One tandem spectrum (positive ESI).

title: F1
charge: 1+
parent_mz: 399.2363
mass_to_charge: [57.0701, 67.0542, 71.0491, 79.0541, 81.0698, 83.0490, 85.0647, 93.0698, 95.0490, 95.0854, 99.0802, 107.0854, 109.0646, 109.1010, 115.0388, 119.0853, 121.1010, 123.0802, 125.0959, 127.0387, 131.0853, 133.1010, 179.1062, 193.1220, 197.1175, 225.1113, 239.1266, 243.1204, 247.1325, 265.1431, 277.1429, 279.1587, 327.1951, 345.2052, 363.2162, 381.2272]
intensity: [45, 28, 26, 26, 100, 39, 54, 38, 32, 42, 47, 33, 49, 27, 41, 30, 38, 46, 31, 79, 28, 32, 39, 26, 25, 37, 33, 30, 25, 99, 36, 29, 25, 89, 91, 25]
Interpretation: Best ion formula, uncertain: C21H35O7+. Confidence 0.53. Eluted at 4.2 min.
Annotated peaks: 57.0701: C4H9+; 67.0542: C5H7+; 71.0491: C4H7O+; 79.0541: C6H7+; 81.0698: C6H9+; 83.0490: C5H7O+; 85.0647: C5H9O+; 93.0698: C7H9+; 95.0490: C6H7O+; 95.0854: C7H11+; 99.0802: C6H11O+; 107.0854: C8H11+; 109.0646: C7H9O+; 109.1010: C8H13+; 115.0388: C5H7O3+; 119.0853: C9H11+; 123.0802: C8H11O+; 125.0959: C8H13O+; 127.0387: C6H7O3+; 131.0853: C10H11+; 133.1010: C10H13+; 179.1062: C11H15O2+; 193.1220: C12H17O2+; 197.1175: C11H17O3+; 225.1113: C12H17O4+ loss of C9H18O3; 239.1266: C13H19O4+ loss of C8H16O3; 265.1431: C15H21O4+ loss of C6H14O3; 279.1587: C16H23O4+ loss of C5H12O3; 327.1951: C21H27O3+ loss of H8O4; 345.2052: C21H29O4+ loss of 3 H2O; 363.2162: C21H31O5+ loss of 2 H2O; 381.2272: C21H33O6+ loss of H2O

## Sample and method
Organism or sample type: Alternaria
Instrument: Q Exactive
Extract: ethyl acetate
Method: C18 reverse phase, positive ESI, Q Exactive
Material: fungal culture extract
Time: 3 weeks
Data set: Chemical and Genetic Fungal Diversity
Keywords: LCMS, ALTERNARIA
MassIVE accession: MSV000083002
